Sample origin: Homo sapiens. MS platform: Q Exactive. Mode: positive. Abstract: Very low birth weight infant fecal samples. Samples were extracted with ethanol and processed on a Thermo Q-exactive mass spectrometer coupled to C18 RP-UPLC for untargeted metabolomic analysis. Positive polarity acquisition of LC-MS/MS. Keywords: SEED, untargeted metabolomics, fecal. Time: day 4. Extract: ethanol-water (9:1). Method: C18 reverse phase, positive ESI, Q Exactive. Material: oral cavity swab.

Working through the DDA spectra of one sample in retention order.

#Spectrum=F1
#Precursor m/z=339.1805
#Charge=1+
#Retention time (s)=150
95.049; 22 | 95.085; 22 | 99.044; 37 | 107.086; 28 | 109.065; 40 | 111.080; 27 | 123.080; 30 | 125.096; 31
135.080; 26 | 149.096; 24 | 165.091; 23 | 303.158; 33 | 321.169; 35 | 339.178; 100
Unassigned.

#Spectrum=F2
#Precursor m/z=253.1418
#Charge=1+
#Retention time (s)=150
71.049; 46 C4H7O+ (C10H14O3 lost) | 81.070; 38 C6H9+ (C8H12O4 lost) | 95.086; 52 C7H11+ (C7H10O4 lost) | 99.044; 62 C5H7O2+ (C9H14O2 lost) | 107.085; 49 C8H11+ (C6H10O4 lost) | 109.065; 100 C7H9O+ (C7H12O3 lost) | 133.101; 39 C10H13+ (C4H8O4 lost) | 135.081; 42 C9H11O+ (C5H10O3 lost)
147.081; 43 C10H11O+ (C4H10O3 lost) | 175.112; 48 C12H15O+ (C2H6O3 lost) | 217.122; 40 C14H17O2+ (2 H2O lost) | 229.075; 45 | 235.133; 66 C14H19O3+ (H2O lost) | 253.142; 65 C14H21O4+ (precursor)
Composition C14H21O4+; not identified further. (p = 1.00)

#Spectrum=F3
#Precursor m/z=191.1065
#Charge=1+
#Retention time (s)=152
83.049; 9 C5H7O+ (C7H8O lost) | 105.070; 27 C8H9+ (C4H6O2 lost) | 109.065; 100 C7H9O+ (C5H6O lost) | 119.086; 14 C9H11+ (C3H4O2 lost) | 131.086; 14 C10H11+ (C2H4O2 lost) | 133.101; 28 C10H13+ (C2H2O2 lost) | 145.101; 82 C11H13+ (CH2O2 lost) | 146.105; 10
147.117; 16 C11H15+ (CO2 lost) | 149.096; 7 C10H13O+ (C2H2O lost) | 163.112; 11 C11H15O+ (CO lost) | 173.096; 10 C12H13O+ (H2O lost) | 173.133; 12 | 191.107; 79 C12H15O2+ (precursor)
Composition C12H15O2+; not identified further. (p = 1.00)

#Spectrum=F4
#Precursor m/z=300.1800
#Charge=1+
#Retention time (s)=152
99.044; 47 C5H7O2+ | 101.060; 22 C5H9O2+ (C10H17NO3 lost) | 107.049; 28 C7H7O+ (C8H19NO4 lost) | 135.117; 23 C10H15+ (C5H11NO5 lost) | 137.096; 21 C9H13O+ (C6H13NO4 lost) | 163.112; 42 C11H15O+ (C4H11NO4 lost) | 183.102; 39 C10H15O3+ (C5H11NO2 lost) | 205.122; 30 C13H17O2+ (C2H9NO3 lost)
223.133; 70 C13H19O3+ (C2H7NO2 lost) | 227.128; 58 C12H19O4+ (C3H7NO lost) | 247.133; 44 C15H19O3+ (2 H2O + NH3 lost) | 265.143; 100 C15H21O4+ (H2O + NH3 lost) | 266.147; 19 | 283.153; 66 C15H23O5+ (NH3 lost)
C15H26NO5+; most likely C15H22O5 as [M+NH4]+. No structure assigned. (p = 0.98).
Structure candidates for C15H22O5 [M+NH4]+, most likely first: artemisinin, CC1CCC2C(C)C(=O)OC3OC4(C)CCC1C32OO4: 0.08; Pleurospiroketal A, C=C1C2CCC(C)(O)C(O)C2OC12OC(C)(C)CC2=O: 0.04; 4,4-bis(2-oxopropyl)nonane-2,5,8-trione, CC(=O)CCC(=O)C(CC(C)=O)(CC(C)=O)CC(C)=O: 0.04; C=C1C(=O)OC(CC(C)=O)C1CC(=O)C(C)CCCO: 0.03; something else: 0.81

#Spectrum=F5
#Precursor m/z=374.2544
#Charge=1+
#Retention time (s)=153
71.049; 35 C4H7O+ | 97.065; 33 C6H9O+ | 99.044; 100 C5H7O2+ | 107.086; 55 C8H11+ | 123.081; 37 C8H11O+ | 125.096; 74 C8H13O+ | 127.075; 32 C7H11O2+ | 143.107; 51 C8H15O2+
153.091; 35 C9H13O2+ | 155.107; 36 C9H15O2+ | 211.133; 52 C12H19O3+ (C7H17NO3 lost) | 275.201; 32 C18H27O2+ (CH9NO4 lost) | 293.175; 38 C17H25O4+ (C2H11NO2 lost) | 293.211; 34 C18H29O3+ (CH7NO3 lost)
C19H36NO6+; most likely C19H32O6 as [M+NH4]+. No structure assigned. (p = 0.95)

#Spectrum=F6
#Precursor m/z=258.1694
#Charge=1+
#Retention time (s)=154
67.055; 9 C5H7+ (C8H17NO4 lost) | 81.070; 12 C6H9+ (C7H15NO4 lost) | 86.060; 47 C4H8NO+ (C9H16O3 lost) | 93.070; 14 C7H9+ (C6H15NO4 lost) | 95.086; 41 C7H11+ (C6H13NO4 lost) | 99.044; 10 C5H7O2+ (C8H17NO2 lost) | 104.071; 33 C4H10NO2+ (C9H14O2 lost) | 109.101; 19 C8H13+ (C5H11NO4 lost)
119.086; 20 C9H11+ (C4H13NO4 lost) | 137.096; 24 C9H13O+ (C4H11NO3 lost) | 155.107; 100 C9H15O2+ (C4H9NO2 lost) | 156.110; 10 | 240.160; 8 C13H22NO3+ (H2O lost) | 258.170; 11 C13H24NO4+ (precursor)
Composition C13H24NO4+; not identified further. (p = 1.00)

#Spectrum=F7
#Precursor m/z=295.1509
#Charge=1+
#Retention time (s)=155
84.045; 13 | 95.086; 11 C7H11+ | 99.044; 9 C5H7O2+ (C9H17NaO3 lost) | 105.034; 10 C7H5O+ (C7H19NaO4 lost) | 125.060; 13 C7H9O2+ (C7H15NaO3 lost) | 125.096; 10 C8H13O+ (C6H11NaO4 lost) | 149.060; 57 C9H9O2+ (C5H15NaO3 lost) | 153.091; 10 C9H13O2+ (C5H11NaO3 lost)
167.107; 14 C10H15O2+ (C4H9NaO3 lost) | 183.102; 10 C10H15O3+ (C4H9NaO2 lost) | 195.102; 11 C11H15O3+ (C3H9NaO2 lost) | 209.117; 18 C12H17O3+ (C2H7NaO2 lost) | 277.180; 13 | 295.152; 100 C14H24NaO5+ (precursor)
Composition C14H24NaO5+; not identified further. This ion alone may not settle the call. (p = 0.92)

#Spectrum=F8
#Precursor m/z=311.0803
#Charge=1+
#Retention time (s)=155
92.049; 17 C6H6N+ | 108.044; 29 C6H6NO+ | 154.061; 3 C6H8N3O2+ (C6H7NO2S lost) | 155.069; 5 | 156.011; 63 C6H6NO2S+ (C6H9N3O2 lost) | 156.077; 68 C6H10N3O2+ (C6H5NO2S lost) | 157.015; 4 | 157.081; 4
173.058; 2 | 218.023; 12 C6H8N3O4S+ (C6H7N lost) | 230.080; 3 | 245.103; 17 C12H13N4O2+ (H2O2S lost) | 246.107; 2 | 311.080; 100 C12H15N4O4S+ (precursor)
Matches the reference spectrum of Sulfadimethoxine. Formula C12H14N4O4S, ion [M+H]+, structure COc1cc(NS(=O)(=O)c2ccc(N)cc2)nc(OC)n1. The spectrum does not separate it from Sulfadoxine (COc1ncnc(NS(=O)(=O)c2ccc(N)cc2)c1OC).

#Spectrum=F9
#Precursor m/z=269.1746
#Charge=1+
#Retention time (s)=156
81.070; 14 C6H9+ (C9H16O4 lost) | 109.065; 21 C7H9O+ (C8H16O3 lost) | 119.086; 15 C9H11+ (C6H14O4 lost) | 123.080; 36 C8H11O+ (C7H14O3 lost) | 127.112; 25 C8H15O+ (C7H10O3 lost) | 137.096; 19 C9H13O+ (C6H12O3 lost) | 143.107; 13 C8H15O2+ (C7H10O2 lost) | 145.101; 14 C11H13+ (C4H12O4 lost)
155.107; 14 C9H15O2+ (C6H10O2 lost) | 165.091; 18 C10H13O2+ (C5H12O2 lost) | 183.102; 100 C10H15O3+ (C5H10O lost) | 233.154; 42 C15H21O2+ (2 H2O lost) | 251.164; 14 C15H23O3+ (H2O lost) | 269.174; 17 C15H25O4+ (precursor)
Composition C15H25O4+; not identified further. (p = 1.00)

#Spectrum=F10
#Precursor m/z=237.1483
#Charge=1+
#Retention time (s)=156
71.049; 19 C4H7O+ (C10H14O2 lost) | 93.070; 16 C7H9+ (C7H12O3 lost) | 95.086; 15 C7H11+ (C7H10O3 lost) | 99.081; 31 C6H11O+ (C8H10O2 lost) | 109.065; 17 C7H9O+ (C7H12O2 lost) | 123.080; 20 C8H11O+ (C6H10O2 lost) | 127.112; 18 C8H15O+ (C6H6O2 lost) | 139.075; 86 C8H11O2+ (C6H10O lost)
149.096; 28 C10H13O+ (C4H8O2 lost) | 150.091; 46 | 151.076; 52 C9H11O2+ (C5H10O lost) | 168.102; 16 | 219.138; 48 C14H19O2+ (H2O lost) | 237.148; 100 C14H21O3+ (precursor)
C14H21O3+; most likely C14H20O3 as [M+H]+. No structure assigned. (p = 0.86)

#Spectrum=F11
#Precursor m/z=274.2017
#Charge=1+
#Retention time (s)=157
107.086; 12 C8H11+ (C6H17NO4 lost) | 123.080; 8 C8H11O+ (C6H17NO3 lost) | 125.096; 16 C8H13O+ (C6H15NO3 lost) | 133.101; 12 C10H13+ (C4H15NO4 lost) | 141.091; 28 C8H13O2+ (C6H15NO2 lost) | 151.112; 14 | 153.091; 8 | 169.086; 13
193.159; 27 C13H21O+ (CH7NO3 lost) | 221.154; 56 C14H21O2+ (2 H2O + NH3 lost) | 222.157; 9 | 238.152; 7 | 239.164; 100 C14H23O3+ (H2O + NH3 lost) | 240.168; 17
Best ion formula, uncertain: C14H28NO4+. (p = 0.60)

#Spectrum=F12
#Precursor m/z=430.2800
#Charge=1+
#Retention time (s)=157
95.049; 54 C6H7O+ | 95.086; 43 C7H11+ | 99.044; 100 C5H7O2+ | 107.086; 55 C8H11+ | 109.065; 52 C7H9O+ | 123.080; 54 C8H11O+ | 125.096; 86 C8H13O+ | 127.075; 56 C7H11O2+
153.091; 56 C9H13O2+ | 154.123; 44 C9H16NO+ | 183.102; 50 C10H15O3+ | 209.117; 61 C12H17O3+ | 349.201; 45 C20H29O5+ (C2H11NO2 lost) | 377.232; 57 C22H33O5+ (2 H2O + NH3 lost)
Composition C22H40NO7+; not identified further. (p = 0.98)

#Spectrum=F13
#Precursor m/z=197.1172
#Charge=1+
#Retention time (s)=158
79.054; 5 C6H7+ (C5H10O3 lost) | 95.086; 19 C7H11+ (C4H6O3 lost) | 105.070; 24 C8H9+ (C3H8O3 lost) | 106.073; 2 | 123.080; 100 C8H11O+ (C3H6O2 lost) | 124.084; 9 | 133.065; 6 C9H9O+ (C2H8O2 lost) | 151.075; 65 C9H11O2+ (C2H6O lost)
152.079; 7 | 197.117; 2 C11H17O3+ (precursor)
Composition C11H17O3+; not identified further. (p = 1.00)

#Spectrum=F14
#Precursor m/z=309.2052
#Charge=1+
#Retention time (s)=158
85.029; 97 C4H5O2+ | 93.070; 47 C7H9+ | 99.044; 100 C5H7O2+ | 101.060; 86 C5H9O2+ | 107.086; 47 C8H11+ | 121.101; 46 C9H13+ (C9H16O4 lost) | 123.080; 54 C8H11O+ (C10H18O3 lost) | 135.080; 56 C9H11O+ (C9H18O3 lost)
145.101; 47 C11H13+ (C7H16O4 lost) | 147.117; 51 C11H15+ (C7H14O4 lost) | 205.123; 53 C13H17O2+ (C5H12O2 lost) | 273.185; 61 C18H25O2+ (2 H2O lost) | 291.195; 63 C18H27O3+ (H2O lost) | 309.204; 68 C18H29O4+ (precursor)
Composition C18H29O4+; not identified further. (p = 0.97)

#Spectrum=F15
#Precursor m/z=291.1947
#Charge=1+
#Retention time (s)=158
99.044; 71 C5H7O2+ (C13H20O lost) | 105.070; 22 C8H9+ (C10H18O3 lost) | 109.101; 25 C8H13+ (C10H14O3 lost) | 119.086; 25 C9H11+ (C9H16O3 lost) | 133.101; 33 C10H13+ (C8H14O3 lost) | 135.080; 45 C9H11O+ (C9H16O2 lost) | 137.096; 44 C9H13O+ (C9H14O2 lost) | 145.101; 31 C11H13+ (C7H14O3 lost)
147.117; 100 C11H15+ (C7H12O3 lost) | 163.112; 18 C11H15O+ (C7H12O2 lost) | 173.133; 21 C13H17+ (C5H10O3 lost) | 215.144; 37 C15H19O+ (C3H8O2 lost) | 273.185; 37 C18H25O2+ (H2O lost) | 291.195; 19 C18H27O3+ (precursor)
Composition C18H27O3+; not identified further. (p = 1.00)

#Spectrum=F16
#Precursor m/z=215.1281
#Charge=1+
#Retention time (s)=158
79.054; 5 C6H7+ (C5H12O4 lost) | 81.070; 5 C6H9+ (C5H10O4 lost) | 95.086; 15 C7H11+ (C4H8O4 lost) | 105.070; 19 C8H9+ (C3H10O4 lost) | 123.080; 89 C8H11O+ (C3H8O3 lost) | 124.084; 8 | 133.065; 8 C9H9O+ (C2H10O3 lost) | 141.091; 3
151.075; 100 C9H11O2+ (C2H8O2 lost) | 152.079; 11 | 169.086; 3 | 197.117; 7 C11H17O3+ (H2O lost)
C11H19O4+; most likely C11H18O4 as [M+H]+. No structure assigned. (p = 0.93).
Structure candidates for C11H18O4 [M+H]+, most likely first: COC(=O)CCC=CCCCC(=O)OC (in silico): 0.11; dimethyl 2-(4-methylpent-4-enyl)propanedioate, C=C(C)CCCC(C(=O)OC)C(=O)OC: 0.09; dimethyl (Z)-3-methyloct-2-enedioate, COC(=O)C=C(C)CCCCC(=O)OC: 0.04; something else: 0.76

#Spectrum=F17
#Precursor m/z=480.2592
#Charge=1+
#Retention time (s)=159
85.029; 9 C4H5O2+ | 97.028; 2 C5H5O2+ | 107.049; 100 C7H7O+ | 108.053; 7 | 127.039; 2 C6H7O3+ | 133.065; 7 C9H9O+ | 147.081; 7 C10H11O+ | 189.127; 24 C13H17O+
190.131; 3 | 227.127; 2 | 283.169; 42 C19H23O2+ (C6H15NO6 lost) | 284.172; 8
[M+NH4]+ of 2-[1,7-bis(4-hydroxyphenyl)heptan-3-yloxy]-6-(hydroxymethyl)oxane-3,4,5-triol (C25H34O8); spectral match. OCC1OC(OC(CCCCc2ccc(O)cc2)CCc2ccc(O)cc2)C(O)C(O)C1O Regioisomers cannot be ruled out by MS2.

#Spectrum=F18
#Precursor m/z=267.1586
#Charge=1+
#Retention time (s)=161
93.070; 50 C7H9+ (C8H14O4 lost) | 95.086; 58 C7H11+ (C8H12O4 lost) | 99.044; 63 C5H7O2+ (C10H16O2 lost) | 107.086; 47 C8H11+ (C7H12O4 lost) | 109.065; 54 C7H9O+ (C8H14O3 lost) | 121.101; 60 C9H13+ (C6H10O4 lost) | 123.081; 48 C8H11O+ (C7H12O3 lost) | 127.112; 61 C8H15O+ (C7H8O3 lost)
155.107; 52 C9H15O2+ (C6H8O2 lost) | 183.102; 51 C10H15O3+ (C5H8O lost) | 209.117; 46 C12H17O3+ (C3H6O lost) | 231.138; 51 C15H19O2+ (2 H2O lost) | 249.149; 74 C15H21O3+ (H2O lost) | 267.157; 100 C15H23O4+ (precursor)
Composition C15H23O4+; not identified further. (p = 1.00)

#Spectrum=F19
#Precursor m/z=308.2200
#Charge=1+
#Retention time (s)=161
81.070; 2 C6H9+ | 95.086; 2 C7H11+ | 99.044; 4 C5H7O2+ | 107.086; 2 C8H11+ | 109.065; 2 C7H9O+ (C11H21NO2 lost) | 121.101; 2 C9H13+ (C9H17NO3 lost) | 123.080; 3 C8H11O+ (C10H19NO2 lost) | 125.096; 2 C8H13O+ (C10H17NO2 lost)
149.096; 2 C10H13O+ (C8H17NO2 lost) | 163.112; 2 C11H15O+ (C7H15NO2 lost) | 183.102; 2 C10H15O3+ (C8H15N lost) | 290.211; 23 C18H28NO2+ (H2O lost) | 291.219; 4 C18H29NO2+• | 308.221; 100 C18H30NO3+ (precursor)
Composition C18H30NO3+; not identified further. (p = 1.00)

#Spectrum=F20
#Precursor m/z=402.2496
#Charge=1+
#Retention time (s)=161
85.065; 33 C5H9O+ | 93.070; 39 C7H9+ | 95.086; 36 C7H11+ | 99.044; 100 C5H7O2+ | 107.086; 40 C8H11+ | 109.065; 47 C7H9O+ | 121.101; 35 C9H13+ | 123.080; 56 C8H11O+
125.096; 48 C8H13O+ | 137.096; 33 C9H13O+ | 165.091; 61 C10H13O2+ | 183.102; 64 C10H15O3+ | 349.201; 85 C20H29O5+ (2 H2O + NH3 lost) | 367.211; 33 C20H31O6+ (H2O + NH3 lost)
Composition C20H36NO7+; not identified further. (p = 1.00)
